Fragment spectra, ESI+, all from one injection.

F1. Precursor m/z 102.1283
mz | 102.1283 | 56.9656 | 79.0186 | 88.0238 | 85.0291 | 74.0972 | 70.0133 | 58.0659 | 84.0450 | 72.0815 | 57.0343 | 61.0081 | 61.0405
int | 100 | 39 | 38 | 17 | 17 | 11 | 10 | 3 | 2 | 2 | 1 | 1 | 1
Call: No confident match or formula. Retention 101 s.

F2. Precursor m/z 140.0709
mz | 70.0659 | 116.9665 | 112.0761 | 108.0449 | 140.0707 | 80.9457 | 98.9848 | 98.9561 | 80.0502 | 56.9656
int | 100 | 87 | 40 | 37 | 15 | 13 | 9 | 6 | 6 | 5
label | C4H8N+ (loss of C3H2O2) | - | C6H10NO+ (loss of CO) | C6H6NO+ (loss of CH4O) | precursor | - | - | - | C5H6N+ (loss of C2H4O2) | -
Call: Ion formula C7H10NO2+; adduct and structure open. Retention 128 s.
Ranked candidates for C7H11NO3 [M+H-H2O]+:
  N-acetylproline, CC(=O)N1CCCC1C(=O)O: 0.21
  something else: 0.79

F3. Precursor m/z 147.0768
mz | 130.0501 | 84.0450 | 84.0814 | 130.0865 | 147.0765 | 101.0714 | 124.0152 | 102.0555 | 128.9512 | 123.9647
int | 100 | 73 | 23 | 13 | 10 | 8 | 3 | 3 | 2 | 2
label | C5H8NO3+ (loss of NH3) | C4H6NO+ (loss of CH5NO2) | - | - | precursor | C4H9N2O+ (loss of CH2O2) | - | C4H8NO2+ (loss of CH3NO) | - | -
Call: [M+H]+ of Glutamine (C5H10N2O3); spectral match. N=C(O)CCC(N)C(=O)O. Compound class: Organic acids and derivatives > Carboxylic acids and derivatives. Retention 103 s.

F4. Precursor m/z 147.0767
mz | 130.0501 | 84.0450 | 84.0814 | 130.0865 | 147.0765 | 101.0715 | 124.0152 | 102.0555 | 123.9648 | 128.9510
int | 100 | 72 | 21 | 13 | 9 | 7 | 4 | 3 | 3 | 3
label | C5H8NO3+ (loss of NH3) | C4H6NO+ (loss of CH5NO2) | - | - | precursor | C4H9N2O+ (loss of CH2O2) | - | C4H8NO2+ (loss of CH3NO) | - | -
Call: Putatively Glutamine (C5H10N2O3, [M+H]+): N=C(O)CCC(N)C(=O)O. Retention 109 s.

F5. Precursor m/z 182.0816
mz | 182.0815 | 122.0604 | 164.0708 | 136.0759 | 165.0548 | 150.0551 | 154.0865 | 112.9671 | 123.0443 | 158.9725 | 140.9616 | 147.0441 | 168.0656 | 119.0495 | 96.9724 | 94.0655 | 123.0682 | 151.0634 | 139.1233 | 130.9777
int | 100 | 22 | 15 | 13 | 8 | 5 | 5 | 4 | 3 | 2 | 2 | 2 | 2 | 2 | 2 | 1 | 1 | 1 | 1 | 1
label | precursor | C7H8NO+ (loss of C2H4O2) | C9H10NO2+ (loss of H2O) | C8H10NO+ (loss of CH2O2) | C9H9O3+ (loss of NH3) | C8H8NO2+ (loss of CH4O) | C8H12NO2+ (loss of CO) | - | C7H7O2+ (loss of C2H5NO) | - | - | C9H7O2+ (loss of H2O + NH3) | C8H10NO3+ (loss of CH2) | C8H7O+ (loss of CH5NO2) | - | C6H8N+ (loss of C3H4O3) | - | - | - | -
Call: Likely formula C9H11NO3 ([M+H]+, ion C9H12NO3+). Retention 104 s.
Ranked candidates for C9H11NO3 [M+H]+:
  Tyrosine, NC(Cc1ccc(O)cc1)C(=O)O: 0.26
  3-(3-amino-4-hydroxyphenyl)propanoic acid, Nc1cc(CCC(=O)O)ccc1O: 0.04
  something else: 0.70

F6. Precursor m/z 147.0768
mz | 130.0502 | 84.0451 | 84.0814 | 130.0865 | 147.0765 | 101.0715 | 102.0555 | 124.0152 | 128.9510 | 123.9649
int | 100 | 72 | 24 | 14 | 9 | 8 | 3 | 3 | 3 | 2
label | C5H8NO3+ (loss of NH3) | C4H6NO+ (loss of CH5NO2) | - | - | precursor | C4H9N2O+ (loss of CH2O2) | C4H8NO2+ (loss of CH3NO) | - | - | -
Call: [M+H]+, C5H10N2O3, N=C(O)CCC(N)C(=O)O, Glutamine [level 2]. Retention 97 s.

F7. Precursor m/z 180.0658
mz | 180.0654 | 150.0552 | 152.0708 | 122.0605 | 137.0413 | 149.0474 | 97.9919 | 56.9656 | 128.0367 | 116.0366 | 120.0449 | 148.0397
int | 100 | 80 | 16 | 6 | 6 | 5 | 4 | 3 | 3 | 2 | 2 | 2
label | precursor | C8H8NO2+ (loss of CH2O) | C8H10NO2+ (loss of CO) | C7H8NO+ (loss of C2H2O2) | - | - | - | - | - | - | - | -
Call: Ion formula C9H10NO3+; adduct and structure open. Retention 112 s.

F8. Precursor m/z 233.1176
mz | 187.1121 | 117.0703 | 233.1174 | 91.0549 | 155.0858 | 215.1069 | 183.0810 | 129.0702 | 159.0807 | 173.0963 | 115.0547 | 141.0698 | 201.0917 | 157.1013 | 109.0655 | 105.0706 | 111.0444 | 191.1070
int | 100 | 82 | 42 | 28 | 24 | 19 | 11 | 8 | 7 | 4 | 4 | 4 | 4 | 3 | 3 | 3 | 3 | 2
label | C13H15O+ (loss of CH2O2) | C9H9+ | precursor | C7H7+ benzyl/tropylium | C12H11+ (loss of C2H6O3) | C14H15O2+ (loss of H2O) | C13H11O+ (loss of CH6O2) | C10H9+ | C11H11O+ (loss of C3H6O2) | C12H13O+ (loss of C2H4O2) | C9H7+ | C11H9+ (loss of C3H8O3) | C13H13O2+ (loss of CH4O) | C12H13+ (loss of C2H4O3) | C7H9O+ | C8H9+ | C6H7O2+ | C12H15O2+ (loss of C2H2O)
Call: Dihydrokavain, C14H16O3, [M+H]+, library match (level 2). SMILES C1=C(OC)CC(CCc2ccccc2)OC1=O. Retention 122 s.

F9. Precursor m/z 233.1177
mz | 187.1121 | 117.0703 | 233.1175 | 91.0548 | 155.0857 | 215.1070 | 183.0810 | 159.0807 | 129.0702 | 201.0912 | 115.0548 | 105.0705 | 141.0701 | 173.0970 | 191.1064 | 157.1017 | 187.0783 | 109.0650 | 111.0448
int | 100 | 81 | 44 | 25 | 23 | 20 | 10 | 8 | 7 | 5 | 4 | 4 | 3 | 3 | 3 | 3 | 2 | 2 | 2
label | C13H15O+ (loss of CH2O2) | C9H9+ | precursor | C7H7+ benzyl/tropylium | C12H11+ (loss of C2H6O3) | C14H15O2+ (loss of H2O) | C13H11O+ (loss of CH6O2) | C11H11O+ (loss of C3H6O2) | C10H9+ | C13H13O2+ (loss of CH4O) | C9H7+ | C8H9+ | C11H9+ (loss of C3H8O3) | C12H13O+ (loss of C2H4O2) | C12H15O2+ (loss of C2H2O) | C12H13+ (loss of C2H4O3) | - | C7H9O+ | C6H7O2+
Call: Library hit: Dihydrokavain; C14H16O3; [M+H]+; c1(CCC2CC(OC)=CC(=O)O2)ccccc1. Stereochemistry is not determined. Retention 110 s.

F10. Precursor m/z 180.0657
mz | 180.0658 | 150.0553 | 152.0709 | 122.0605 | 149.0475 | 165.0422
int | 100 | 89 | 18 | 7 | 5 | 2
label | precursor | C8H8NO2+ (loss of CH2O) | C8H10NO2+ (loss of CO) | C7H8NO+ (loss of C2H2O2) | - | -
Call: Ion formula C9H10NO3+; adduct and structure open. Retention 129 s.

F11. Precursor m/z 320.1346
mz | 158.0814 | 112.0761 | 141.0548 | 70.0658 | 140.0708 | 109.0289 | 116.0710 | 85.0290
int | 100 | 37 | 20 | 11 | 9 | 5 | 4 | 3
label | C7H12NO3+ | C6H10NO+ | C7H9O3+ | C4H8N+ | C7H10NO2+ | C6H5O2+ | C5H10NO2+ | -
Call: Ion formula C13H22NO8+; adduct and structure open. Class: Carboxylic acids and derivatives. Retention 114 s.

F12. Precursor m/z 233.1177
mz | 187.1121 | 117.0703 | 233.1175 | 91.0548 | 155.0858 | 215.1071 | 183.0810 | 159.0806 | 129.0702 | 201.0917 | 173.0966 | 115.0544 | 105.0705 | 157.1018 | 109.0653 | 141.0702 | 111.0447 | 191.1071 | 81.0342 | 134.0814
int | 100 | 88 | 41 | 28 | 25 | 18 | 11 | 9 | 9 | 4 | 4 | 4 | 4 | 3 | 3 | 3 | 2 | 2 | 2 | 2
label | C13H15O+ (loss of CH2O2) | C9H9+ | precursor | C7H7+ benzyl/tropylium | C12H11+ (loss of C2H6O3) | C14H15O2+ (loss of H2O) | C13H11O+ (loss of CH6O2) | C11H11O+ (loss of C3H6O2) | C10H9+ | C13H13O2+ (loss of CH4O) | C12H13O+ (loss of C2H4O2) | C9H7+ | C8H9+ | C12H13+ (loss of C2H4O3) | C7H9O+ | C11H9+ (loss of C3H8O3) | C6H7O2+ | C12H15O2+ (loss of C2H2O) | - | -
Call: [M+H]+, C14H16O3, COC1=CC(=O)OC(CCc2ccccc2)C1, Dihydrokavain [level 2] Stereochemistry is not determined. Class: Kavalactones. Retention 104 s.

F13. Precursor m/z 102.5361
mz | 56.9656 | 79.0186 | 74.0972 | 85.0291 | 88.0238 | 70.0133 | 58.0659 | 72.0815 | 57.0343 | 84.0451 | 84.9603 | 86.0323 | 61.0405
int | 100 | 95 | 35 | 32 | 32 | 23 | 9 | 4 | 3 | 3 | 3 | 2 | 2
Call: Unassigned. Retention 117 s.

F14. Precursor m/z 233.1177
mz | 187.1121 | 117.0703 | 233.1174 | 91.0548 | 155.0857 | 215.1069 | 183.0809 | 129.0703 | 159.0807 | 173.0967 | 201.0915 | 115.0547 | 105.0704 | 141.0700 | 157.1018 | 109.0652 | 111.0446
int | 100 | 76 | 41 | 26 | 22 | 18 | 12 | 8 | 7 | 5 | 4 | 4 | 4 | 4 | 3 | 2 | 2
label | C13H15O+ (loss of CH2O2) | C9H9+ | precursor | C7H7+ benzyl/tropylium | C12H11+ (loss of C2H6O3) | C14H15O2+ (loss of H2O) | C13H11O+ (loss of CH6O2) | C10H9+ | C11H11O+ (loss of C3H6O2) | C12H13O+ (loss of C2H4O2) | C13H13O2+ (loss of CH4O) | C9H7+ | C8H9+ | C11H9+ (loss of C3H8O3) | C12H13+ (loss of C2H4O3) | C7H9O+ | C6H7O2+
Call: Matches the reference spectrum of Dihydrokavain. Formula C14H16O3, ion [M+H]+, structure COC1=CC(=O)OC(CCc2ccccc2)C1. Stereochemistry is not determined. (Phenylpropanoids and polyketides > Kavalactones). Retention 127 s.

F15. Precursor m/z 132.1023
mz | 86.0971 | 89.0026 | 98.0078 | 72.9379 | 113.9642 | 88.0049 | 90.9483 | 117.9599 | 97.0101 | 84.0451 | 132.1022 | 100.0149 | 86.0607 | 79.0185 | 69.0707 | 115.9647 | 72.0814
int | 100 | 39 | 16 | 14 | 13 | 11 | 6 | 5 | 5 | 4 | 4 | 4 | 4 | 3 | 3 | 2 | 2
label | C5H12N+ (loss of CH2O2) | - | - | - | - | - | - | - | - | C4H6NO+ (loss of C2H8O) | precursor | - | - | - | - | - | -
Call: Likely formula C6H13NO2 ([M+H]+, ion C6H14NO2+). Class: Carboxylic acids and derivatives. Retention 97 s.
Ranked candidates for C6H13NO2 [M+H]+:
  Leucine, CC(C)CC(N)C(=O)O: 0.13
  Isoleucine, CCC(C)C(N)C(=O)O: 0.06
  Norleucine, CCCCC(N)C(=O)O: 0.04
  something else: 0.77

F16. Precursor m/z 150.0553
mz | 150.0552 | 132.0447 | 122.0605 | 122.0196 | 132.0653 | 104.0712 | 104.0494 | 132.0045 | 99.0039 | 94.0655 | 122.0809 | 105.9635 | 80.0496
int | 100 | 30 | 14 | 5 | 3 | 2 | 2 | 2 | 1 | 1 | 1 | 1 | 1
label | precursor | C8H6NO+ (loss of H2O) | C7H8NO+ (loss of CO) | - | - | - | C7H6N+ (loss of CH2O2) | - | - | C6H8N+ (loss of C2O2) | - | - | -
Call: Ion formula C8H8NO2+; adduct and structure open. Retention 127 s.
Ranked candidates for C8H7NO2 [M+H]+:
  3H-indole-2,3-diol, OC1=Nc2ccccc2C1O: 0.16
  2-oxo-N-phenylacetamide, O=CC(=O)Nc1ccccc1: 0.04
  something else: 0.80

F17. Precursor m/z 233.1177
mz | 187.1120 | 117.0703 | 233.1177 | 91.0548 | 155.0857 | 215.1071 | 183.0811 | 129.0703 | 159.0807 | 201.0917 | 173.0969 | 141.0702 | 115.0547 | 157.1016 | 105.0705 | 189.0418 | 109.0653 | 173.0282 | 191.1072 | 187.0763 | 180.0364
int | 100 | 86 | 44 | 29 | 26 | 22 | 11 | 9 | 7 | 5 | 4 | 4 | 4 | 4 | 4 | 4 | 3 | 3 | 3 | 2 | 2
label | C13H15O+ (loss of CH2O2) | C9H9+ | precursor | C7H7+ benzyl/tropylium | C12H11+ (loss of C2H6O3) | C14H15O2+ (loss of H2O) | C13H11O+ (loss of CH6O2) | C10H9+ | C11H11O+ (loss of C3H6O2) | C13H13O2+ (loss of CH4O) | C12H13O+ (loss of C2H4O2) | C11H9+ (loss of C3H8O3) | C9H7+ | C12H13+ (loss of C2H4O3) | C8H9+ | - | C7H9O+ | - | C12H15O2+ (loss of C2H2O) | C12H11O2+ (loss of C2H6O) | -
Call: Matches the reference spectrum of Dihydrokavain. Formula C14H16O3, ion [M+H]+, structure COC1=CC(=O)OC(CCc2ccccc2)C1. Belongs to Phenylpropanoids and polyketides / Kavalactones. Retention 99 s.

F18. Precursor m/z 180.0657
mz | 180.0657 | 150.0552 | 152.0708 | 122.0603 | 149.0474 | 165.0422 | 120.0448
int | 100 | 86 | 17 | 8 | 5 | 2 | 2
label | precursor | C8H8NO2+ (loss of CH2O) | C8H10NO2+ (loss of CO) | C7H8NO+ (loss of C2H2O2) | - | - | -
Call: Ion formula C9H10NO3+; adduct and structure open. Retention 124 s.

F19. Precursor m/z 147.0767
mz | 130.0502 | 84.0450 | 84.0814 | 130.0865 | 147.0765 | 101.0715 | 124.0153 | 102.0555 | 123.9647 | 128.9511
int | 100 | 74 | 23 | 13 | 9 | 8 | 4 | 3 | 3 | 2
label | C5H8NO3+ (loss of NH3) | C4H6NO+ (loss of CH5NO2) | - | - | precursor | C4H9N2O+ (loss of CH2O2) | - | C4H8NO2+ (loss of CH3NO) | - | -
Call: Level 2: Glutamine | C5H10N2O3 | [M+H]+ | N=C(O)CCC(N)C(=O)O. Retention 115 s.

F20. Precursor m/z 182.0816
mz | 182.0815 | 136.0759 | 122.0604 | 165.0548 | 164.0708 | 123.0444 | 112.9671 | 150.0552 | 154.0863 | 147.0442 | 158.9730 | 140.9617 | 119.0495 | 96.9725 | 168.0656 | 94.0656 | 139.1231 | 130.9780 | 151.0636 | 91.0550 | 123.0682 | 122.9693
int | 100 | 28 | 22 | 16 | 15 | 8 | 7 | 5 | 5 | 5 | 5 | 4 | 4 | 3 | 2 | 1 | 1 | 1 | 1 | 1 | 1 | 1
label | precursor | C8H10NO+ (loss of CH2O2) | C7H8NO+ (loss of C2H4O2) | C9H9O3+ (loss of NH3) | C9H10NO2+ (loss of H2O) | C7H7O2+ (loss of C2H5NO) | - | C8H8NO2+ (loss of CH4O) | C8H12NO2+ (loss of CO) | C9H7O2+ (loss of H2O + NH3) | - | - | C8H7O+ (loss of CH5NO2) | - | C8H10NO3+ (loss of CH2) | C6H8N+ (loss of C3H4O3) | - | - | - | - | - | -
Call: Likely formula C9H11NO3 ([M+H]+, ion C9H12NO3+). Retention 98 s.

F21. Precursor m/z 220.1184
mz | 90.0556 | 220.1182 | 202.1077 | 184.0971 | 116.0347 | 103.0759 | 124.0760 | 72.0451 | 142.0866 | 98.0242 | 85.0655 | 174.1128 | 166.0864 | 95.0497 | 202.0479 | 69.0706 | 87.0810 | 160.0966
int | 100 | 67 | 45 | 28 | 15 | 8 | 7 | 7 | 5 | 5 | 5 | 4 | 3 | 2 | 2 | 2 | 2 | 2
label | C3H8NO2+ | precursor | C9H16NO4+ (loss of H2O) | C9H14NO3+ (loss of 2 H2O) | C4H6NO3+ | C5H11O2+ | C7H10NO+ (loss of C2H8O4) | C3H6NO+ | C7H12NO2+ (loss of C2H6O3) | C4H4NO2+ | C5H9O+ | C8H16NO3+ (loss of CH2O2) | C9H12NO2+ (loss of 3 H2O) | C6H7O+ | - | C5H9+ | C5H11O+ | C7H14NO3+ (loss of C2H4O2)
Call: Putatively pantothenic acid (C9H17NO5, [M+H]+): C(C)(C)(CO)C(O)C(=O)NCCC(=O)O. Retention 129 s.

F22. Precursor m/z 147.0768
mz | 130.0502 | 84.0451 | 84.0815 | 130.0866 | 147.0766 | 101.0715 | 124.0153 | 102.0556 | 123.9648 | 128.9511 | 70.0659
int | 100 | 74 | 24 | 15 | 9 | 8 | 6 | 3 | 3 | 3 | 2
label | C5H8NO3+ (loss of NH3) | C4H6NO+ (loss of CH5NO2) | - | - | precursor | C4H9N2O+ (loss of CH2O2) | - | C4H8NO2+ (loss of CH3NO) | - | - | -
Call: C5H10N2O3, seen as [M+H]+. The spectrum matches Glutamine, N=C(O)CCC(N)C(=O)O (MSI level 2). (Carboxylic acids and derivatives). Retention 121 s.

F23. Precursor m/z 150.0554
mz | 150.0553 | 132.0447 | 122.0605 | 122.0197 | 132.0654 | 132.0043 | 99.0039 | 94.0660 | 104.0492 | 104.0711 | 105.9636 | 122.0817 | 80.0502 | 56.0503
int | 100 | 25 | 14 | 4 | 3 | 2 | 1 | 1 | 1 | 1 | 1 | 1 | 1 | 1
label | precursor | C8H6NO+ (loss of H2O) | C7H8NO+ (loss of CO) | - | - | - | - | C6H8N+ (loss of C2O2) | C7H6N+ (loss of CH2O2) | - | - | - | - | -
Call: Ion formula C8H8NO2+; adduct and structure open. Retention 121 s.
Ranked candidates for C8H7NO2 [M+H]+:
  3H-indole-2,3-diol, OC1=Nc2ccccc2C1O: 0.16
  2-oxo-N-phenylacetamide, O=CC(=O)Nc1ccccc1: 0.04
  something else: 0.80

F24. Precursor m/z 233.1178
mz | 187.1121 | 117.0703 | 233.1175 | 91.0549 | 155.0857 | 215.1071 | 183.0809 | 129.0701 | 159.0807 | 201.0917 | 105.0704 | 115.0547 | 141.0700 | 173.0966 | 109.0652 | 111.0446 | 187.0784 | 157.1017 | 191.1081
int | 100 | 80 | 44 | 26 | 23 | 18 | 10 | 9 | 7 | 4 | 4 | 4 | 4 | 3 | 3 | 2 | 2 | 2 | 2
label | C13H15O+ (loss of CH2O2) | C9H9+ | precursor | C7H7+ benzyl/tropylium | C12H11+ (loss of C2H6O3) | C14H15O2+ (loss of H2O) | C13H11O+ (loss of CH6O2) | C10H9+ | C11H11O+ (loss of C3H6O2) | C13H13O2+ (loss of CH4O) | C8H9+ | C9H7+ | C11H9+ (loss of C3H8O3) | C12H13O+ (loss of C2H4O2) | C7H9O+ | C6H7O2+ | - | C12H13+ (loss of C2H4O3) | -
Call: Putatively Dihydrokavain (C14H16O3, [M+H]+): COC1=CC(=O)OC(CCc2ccccc2)C1. Retention 116 s.

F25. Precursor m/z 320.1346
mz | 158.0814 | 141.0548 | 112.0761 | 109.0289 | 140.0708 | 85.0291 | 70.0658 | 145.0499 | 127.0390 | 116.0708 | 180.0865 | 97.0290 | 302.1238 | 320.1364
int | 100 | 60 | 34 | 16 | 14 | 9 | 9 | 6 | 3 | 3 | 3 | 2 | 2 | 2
label | C7H12NO3+ | C7H9O3+ | C6H10NO+ | C6H5O2+ | C7H10NO2+ | C4H5O2+ | C4H8N+ | C6H9O4+ | - | - | - | - | - | precursor
Call: Ion formula C13H22NO8+; adduct and structure open. Class: Carboxylic acids and derivatives. Retention 103 s.

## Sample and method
Source: Piper methysticum
Acquired on: Q Exactive
Study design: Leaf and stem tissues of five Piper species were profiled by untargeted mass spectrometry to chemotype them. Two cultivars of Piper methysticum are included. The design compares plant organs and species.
Material: leaf
Strain: Honokane
Study: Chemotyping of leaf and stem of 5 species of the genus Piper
Keywords: piper
